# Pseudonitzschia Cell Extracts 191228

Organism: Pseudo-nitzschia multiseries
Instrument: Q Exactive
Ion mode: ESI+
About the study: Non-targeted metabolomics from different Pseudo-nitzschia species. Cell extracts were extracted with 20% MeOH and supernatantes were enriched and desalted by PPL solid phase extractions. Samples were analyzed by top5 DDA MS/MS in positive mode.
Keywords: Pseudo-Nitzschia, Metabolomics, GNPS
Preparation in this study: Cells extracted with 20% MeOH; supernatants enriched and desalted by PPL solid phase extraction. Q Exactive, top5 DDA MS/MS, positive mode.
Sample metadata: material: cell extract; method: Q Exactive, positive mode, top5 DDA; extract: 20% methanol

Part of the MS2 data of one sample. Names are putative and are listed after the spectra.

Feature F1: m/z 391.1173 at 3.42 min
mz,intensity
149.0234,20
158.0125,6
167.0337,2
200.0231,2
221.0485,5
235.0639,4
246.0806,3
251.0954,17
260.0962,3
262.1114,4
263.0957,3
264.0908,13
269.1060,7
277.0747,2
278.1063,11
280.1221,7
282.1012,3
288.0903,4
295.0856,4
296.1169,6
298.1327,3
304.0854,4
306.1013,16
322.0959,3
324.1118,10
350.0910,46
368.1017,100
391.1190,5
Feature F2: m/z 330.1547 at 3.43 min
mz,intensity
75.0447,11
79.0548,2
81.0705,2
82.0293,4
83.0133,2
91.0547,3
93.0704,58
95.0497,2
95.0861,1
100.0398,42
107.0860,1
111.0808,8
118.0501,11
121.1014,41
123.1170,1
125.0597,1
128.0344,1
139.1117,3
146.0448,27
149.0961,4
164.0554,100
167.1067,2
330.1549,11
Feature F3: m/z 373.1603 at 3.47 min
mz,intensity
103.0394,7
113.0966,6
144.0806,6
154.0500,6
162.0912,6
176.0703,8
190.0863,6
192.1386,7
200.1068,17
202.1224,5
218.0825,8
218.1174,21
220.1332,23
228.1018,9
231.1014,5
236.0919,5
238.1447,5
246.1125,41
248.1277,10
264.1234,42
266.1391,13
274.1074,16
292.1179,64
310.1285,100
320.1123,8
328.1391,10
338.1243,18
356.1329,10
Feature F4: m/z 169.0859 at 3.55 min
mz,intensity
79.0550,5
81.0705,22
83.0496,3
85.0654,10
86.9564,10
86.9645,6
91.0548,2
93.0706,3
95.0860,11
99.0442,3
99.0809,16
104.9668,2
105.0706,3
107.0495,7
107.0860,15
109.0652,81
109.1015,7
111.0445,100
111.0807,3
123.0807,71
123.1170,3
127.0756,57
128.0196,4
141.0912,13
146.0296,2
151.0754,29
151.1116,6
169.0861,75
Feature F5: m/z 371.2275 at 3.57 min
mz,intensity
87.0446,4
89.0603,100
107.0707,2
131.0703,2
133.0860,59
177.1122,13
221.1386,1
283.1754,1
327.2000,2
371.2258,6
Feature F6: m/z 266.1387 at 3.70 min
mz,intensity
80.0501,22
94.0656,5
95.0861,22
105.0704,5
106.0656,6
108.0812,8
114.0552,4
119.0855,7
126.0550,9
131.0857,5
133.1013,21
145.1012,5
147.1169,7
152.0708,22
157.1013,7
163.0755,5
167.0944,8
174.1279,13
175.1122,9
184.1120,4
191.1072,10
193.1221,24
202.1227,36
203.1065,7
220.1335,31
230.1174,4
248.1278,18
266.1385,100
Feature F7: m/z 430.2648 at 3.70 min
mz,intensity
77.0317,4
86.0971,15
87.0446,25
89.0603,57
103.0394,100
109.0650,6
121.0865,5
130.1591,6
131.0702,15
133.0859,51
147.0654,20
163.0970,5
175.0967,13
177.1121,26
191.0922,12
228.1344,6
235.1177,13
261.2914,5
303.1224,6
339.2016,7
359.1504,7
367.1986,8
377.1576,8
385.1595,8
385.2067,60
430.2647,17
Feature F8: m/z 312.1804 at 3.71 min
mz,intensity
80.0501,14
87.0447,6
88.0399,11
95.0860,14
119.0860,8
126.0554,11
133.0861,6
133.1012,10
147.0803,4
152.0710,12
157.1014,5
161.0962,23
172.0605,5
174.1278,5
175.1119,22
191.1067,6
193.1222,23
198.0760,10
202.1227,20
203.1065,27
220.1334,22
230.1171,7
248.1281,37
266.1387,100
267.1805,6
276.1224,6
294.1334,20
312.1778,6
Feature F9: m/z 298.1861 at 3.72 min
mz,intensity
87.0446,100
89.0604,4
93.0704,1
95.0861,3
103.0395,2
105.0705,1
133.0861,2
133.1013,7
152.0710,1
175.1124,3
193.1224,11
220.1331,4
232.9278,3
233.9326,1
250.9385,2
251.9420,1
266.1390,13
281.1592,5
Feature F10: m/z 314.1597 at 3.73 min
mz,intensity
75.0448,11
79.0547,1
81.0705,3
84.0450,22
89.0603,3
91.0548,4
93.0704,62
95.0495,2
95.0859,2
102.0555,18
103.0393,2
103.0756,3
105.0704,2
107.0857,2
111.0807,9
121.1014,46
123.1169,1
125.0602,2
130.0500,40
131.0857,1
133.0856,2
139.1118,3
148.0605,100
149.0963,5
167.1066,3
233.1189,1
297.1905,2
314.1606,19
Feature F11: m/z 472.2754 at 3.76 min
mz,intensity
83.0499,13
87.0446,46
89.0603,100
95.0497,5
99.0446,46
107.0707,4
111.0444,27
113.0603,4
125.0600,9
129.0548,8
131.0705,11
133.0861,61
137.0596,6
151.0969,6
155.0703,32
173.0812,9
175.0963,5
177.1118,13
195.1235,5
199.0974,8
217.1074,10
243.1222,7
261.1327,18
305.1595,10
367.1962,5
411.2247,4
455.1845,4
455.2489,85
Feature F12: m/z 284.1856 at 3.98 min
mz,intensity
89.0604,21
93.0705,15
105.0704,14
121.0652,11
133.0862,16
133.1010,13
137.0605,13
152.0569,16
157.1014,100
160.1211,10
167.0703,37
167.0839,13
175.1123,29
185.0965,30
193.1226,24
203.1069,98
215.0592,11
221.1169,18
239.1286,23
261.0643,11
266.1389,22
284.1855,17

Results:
F1 (391.1173): Not annotated.
F2 (330.1547): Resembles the [M+H]+ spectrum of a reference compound (CC(=CCNC(CCC(=O)O)C(=O)O)CCC=C(C)C(=O)O, m/z 314.1598); the precursor differs by +O. That gives C15H23NO7 ([M+H]+). Probably an extra oxygen (hydroxylated or oxidized form); the site is not known.
Peaks: 75.0447: C3H7O2+; 79.0548: C6H7+; 81.0705: C6H9+; 91.0547: C7H7+; 93.0704: C7H9+; 95.0497: C6H7O+; 95.0861: C7H11+; 100.0398: C4H6NO2+; 107.0860: C8H11+; 111.0808: C7H11O+; 118.0501: C4H8NO3+; 121.1014: C9H13+; 123.1170: C9H15+; 125.0597: C7H9O2+; 139.1117: C9H15O+ (loss of C6H9NO6); 146.0448: C5H8NO4+ (loss of C10H16O3); 149.0961: C10H13O+ (loss of C5H11NO6); 164.0554: C5H10NO5+ (loss of C10H14O2); 167.1067: C10H15O2+ (loss of C5H9NO5); 330.1549: C15H24NO7+ (precursor)
F3 (373.1603): Composition C16H25N2O8+; not identified further. Another ion of the same compound would help confirm this.
Peaks: 103.0394: C4H7O3+; 113.0966: C7H13O+; 144.0806: C10H10N+; 154.0500: C7H8NO3+; 162.0912: C10H12NO+; 176.0703: C10H10NO2+ (loss of C6H15NO6); 190.0863: C11H12NO2+ (loss of C5H13NO6); 192.1386: C12H18NO+ (loss of C4H7NO7); 200.1068: C13H14NO+ (loss of C3H11NO7); 202.1224: C13H16NO+ (loss of C3H9NO7); 218.1174: C13H16NO2+ (loss of C3H9NO6); 220.1332: C13H18NO2+ (loss of C3H7NO6); 228.1018: C14H14NO2+ (loss of C2H11NO6); 231.1014: C14H15O3+ (loss of C2H10N2O5); 236.0919: C12H14NO4+ (loss of C4H11NO4); 238.1447: C13H20NO3+ (loss of C3H5NO5); 246.1125: C14H16NO3+ (loss of C2H9NO5); 264.1234: C14H18NO4+ (loss of C2H7NO4); 266.1391: C14H20NO4+ (loss of C2H5NO4); 274.1074: C15H16NO4+ (loss of CH9NO4); 292.1179: C15H18NO5+ (loss of CH7NO3); 310.1285: C15H20NO6+ (loss of CH5NO2); 328.1391: C15H22NO7+ (loss of CH3NO); 338.1243: C16H20NO7+ (loss of H2O + NH3)
F4 (169.0859): Composition C9H13O3+; not identified further.
Candidates for C9H12O3 [M+H]+, with the chance of each: 3-methyl-2-(3-oxobutyl)-2H-furan-5-one, CC(=O)CCC1OC(=O)C=C1C: 0.11; Epoxyoxophorone, CC1(C)CC(=O)C2OC2(C)C1=O: 0.04; 2-(3-oxobutyl)cyclopentane-1,3-dione, CC(=O)CCC1C(=O)CCC1=O: 0.03; CC(=O)CCC1=C(C)COC1=O (in silico): 0.03; not listed: 0.79
Peaks: 79.0550: C6H7+ (loss of C3H6O3); 81.0705: C6H9+ (loss of C3H4O3); 85.0654: C5H9O+ (loss of C4H4O2); 95.0860: C7H11+ (loss of C2H2O3); 99.0809: C6H11O+ (loss of C3H2O2); 107.0495: C7H7O+ (loss of C2H6O2); 107.0860: C8H11+ (loss of CH2O3); 109.0652: C7H9O+ (loss of C2H4O2); 111.0445: C6H7O2+ (loss of C3H6O); 123.0807: C8H11O+ (loss of CH2O2); 127.0756: C7H11O2+ (loss of C2H2O); 141.0912: C8H13O2+ (loss of CO); 151.0754: C9H11O2+ (loss of H2O); 169.0861: C9H13O3+ (precursor)
F5 (371.2275): Composition C16H35O9+; not identified further.
Peaks: 87.0446: C4H7O2+; 89.0603: C4H9O2+; 133.0860: C6H13O3+; 177.1122: C8H17O4+ (loss of C8H18O5); 371.2258: C16H35O9+ (precursor)
F6 (266.1387): Composition C14H20NO4+; not identified further.
Peaks: 80.0501: C5H6N+ (loss of C9H14O4); 94.0656: C6H8N+ (loss of C8H12O4); 95.0861: C7H11+ (loss of C7H9NO4); 105.0704: C8H9+ (loss of C6H11NO4); 106.0656: C7H8N+ (loss of C7H12O4); 108.0812: C7H10N+ (loss of C7H10O4); 114.0552: C5H8NO2+ (loss of C9H12O2); 119.0855: C9H11+ (loss of C5H9NO4); 126.0550: C6H8NO2+ (loss of C8H12O2); 131.0857: C10H11+ (loss of C4H9NO4); 133.1013: C10H13+ (loss of C4H7NO4); 145.1012: C11H13+ (loss of C3H7NO4); 147.1169: C11H15+ (loss of C3H5NO4); 152.0708: C8H10NO2+ (loss of C6H10O2); 157.1013: C12H13+ (loss of C2H7NO4); 163.0755: C10H11O2+ (loss of C4H9NO2); 167.0944: C9H13NO2+•; 174.1279: C12H16N+ (loss of C2H4O4); 175.1122: C12H15O+ (loss of C2H5NO3); 184.1120: C13H14N+ (loss of CH6O4); 191.1072: C12H15O2+ (loss of C2H5NO2); 193.1221: C12H17O2+ (loss of C2H3NO2); 202.1227: C13H16NO+ (loss of CH2O2 + H2O); 203.1065: C13H15O2+ (loss of CH5NO2); 220.1335: C13H18NO2+ (loss of CH2O2); 230.1174: C14H16NO2+ (loss of 2 H2O); 248.1278: C14H18NO3+ (loss of H2O); 266.1385: C14H20NO4+ (precursor)
F7 (430.2648): Likely formula C18H36O10 ([M+NH4]+, ion C18H40NO10+).
Candidates for C18H36O10 [M+NH4]+, with the chance of each: CCOC(=O)COCCOCCOCCOCCOCCOCCOCCO: 0.35; COC(=O)CCOCCOCCOCCOCCOCCOCCOCCO: 0.13; not listed: 0.52
Peaks: 87.0446: C4H7O2+; 89.0603: C4H9O2+; 103.0394: C4H7O3+; 109.0650: C7H9O+; 121.0865: C5H13O3+; 131.0702: C6H11O3+; 133.0859: C6H13O3+; 147.0654: C6H11O4+; 163.0970: C7H15O4+; 175.0967: C8H15O4+; 177.1121: C8H17O4+; 191.0922: C8H15O5+; 235.1177: C10H19O6+ (loss of C8H21NO4); 339.2016: C15H31O8+ (loss of C3H9NO2); 430.2647: C18H40NO10+ (precursor)
F8 (312.1804): Composition C16H26NO5+; not identified further.
Peaks: 80.0501: C5H6N+; 87.0447: C4H7O2+; 88.0399: C3H6NO2+; 95.0860: C7H11+; 119.0860: C9H11+ (loss of C7H15NO5); 126.0554: C6H8NO2+ (loss of C10H18O3); 133.0861: C6H13O3+ (loss of C10H13NO2); 133.1012: C10H13+ (loss of C6H13NO5); 147.0803: C10H11O+ (loss of C6H15NO4); 152.0710: C8H10NO2+ (loss of C8H16O3); 157.1014: C12H13+ (loss of C4H13NO5); 161.0962: C11H13O+ (loss of C5H13NO4); 172.0605: C7H10NO4+ (loss of C9H16O); 174.1278: C12H16N+ (loss of C4H10O5); 175.1119: C12H15O+ (loss of C4H11NO4); 191.1067: C12H15O2+ (loss of C4H11NO3); 193.1222: C12H17O2+ (loss of C4H9NO3); 198.0760: C9H12NO4+ (loss of C7H14O); 202.1227: C13H16NO+ (loss of C3H10O4); 203.1065: C13H15O2+ (loss of C3H11NO3); 220.1334: C13H18NO2+ (loss of C3H8O3); 248.1281: C14H18NO3+ (loss of C2H8O2); 266.1387: C14H20NO4+ (loss of C2H6O); 312.1778: C16H26NO5+ (precursor)
F9 (298.1861): Likely formula C12H24O7 ([M+NH4]+, ion C12H28NO7+).
Peaks: 87.0446: C4H7O2+; 133.1013: C10H13+ (loss of C2H15NO7)
F10 (314.1597): [M+H]+ of C15H23NO6; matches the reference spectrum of CC(=CCNC(CCC(=O)O)C(=O)O)CCC=C(C)C(=O)O.
Peaks: 75.0448: C3H7O2+; 79.0547: C6H7+; 81.0705: C6H9+; 84.0450: C4H6NO+; 91.0548: C7H7+; 93.0704: C7H9+; 95.0495: C6H7O+; 95.0859: C7H11+; 102.0555: C4H8NO2+; 105.0704: C8H9+; 107.0857: C8H11+; 111.0807: C7H11O+; 121.1014: C9H13+ (loss of C6H11NO6); 123.1169: C9H15+ (loss of C6H9NO6); 125.0602: C7H9O2+ (loss of C8H15NO4); 130.0500: C5H8NO3+ (loss of C10H16O3); 131.0857: C10H11+ (loss of C5H13NO6); 139.1118: C9H15O+ (loss of C6H9NO5); 148.0605: C5H10NO4+ (piece *NC(CCC(=O)O)C(=O)O); 149.0963: C10H13O+ (loss of C5H11NO5); 167.1066: C10H15O2+ (piece *CC=C(C)CCC=C(C)C(=O)O); 314.1606: C15H24NO6+ (precursor)
F11 (472.2754): Likely formula C20H38O11 ([M+NH4]+, ion C20H42NO11+).
Candidates for C20H38O11 [M+NH4]+, with the chance of each: OCCOCCOCCOCCOC1COC2C(OCCOCCOCCO)COC12 (in silico): 0.12; OCCOCCOCCOCCOC=COC=COCCOCCOCCOCCO (in silico): 0.03; not listed: 0.85
Peaks: 83.0499: C5H7O+; 87.0446: C4H7O2+; 89.0603: C4H9O2+; 95.0497: C6H7O+; 99.0446: C5H7O2+; 107.0707: C4H11O3+; 111.0444: C6H7O2+; 125.0600: C7H9O2+; 129.0548: C6H9O3+; 131.0705: C6H11O3+; 133.0861: C6H13O3+; 137.0596: C8H9O2+; 151.0969: C6H15O4+; 155.0703: C8H11O3+; 173.0812: C8H13O4+; 175.0963: C8H15O4+; 177.1118: C8H17O4+; 195.1235: C8H19O5+; 199.0974: C10H15O4+; 217.1074: C10H17O5+; 367.1962: C16H31O9+ (loss of C4H11NO2); 411.2247: C18H35O10+ (loss of C2H7NO); 455.2489: C20H39O11+ (loss of NH3)
F12 (284.1856): Likely formula C15H22O4 ([M+NH4]+, ion C15H26NO4+).
Peaks: 93.0705: C7H9+ (loss of C8H17NO4); 105.0704: C8H9+ (loss of C7H17NO4); 121.0652: C8H9O+ (loss of C7H17NO3); 133.1010: C10H13+ (loss of C5H13NO4); 137.0605: C8H9O2+ (loss of C7H17NO2); 157.1014: C12H13+ (loss of C3H13NO4); 167.0703: C9H11O3+ (loss of C6H15NO); 175.1123: C12H15O+ (loss of C3H11NO3); 185.0965: C13H13O+ (loss of C2H13NO3); 193.1226: C12H17O2+ (loss of C3H9NO2); 203.1069: C13H15O2+ (loss of C2H11NO2); 221.1169: C13H17O3+ (loss of C2H9NO); 239.1286: C13H19O4+ (loss of C2H7N); 284.1855: C15H26NO4+ (precursor)
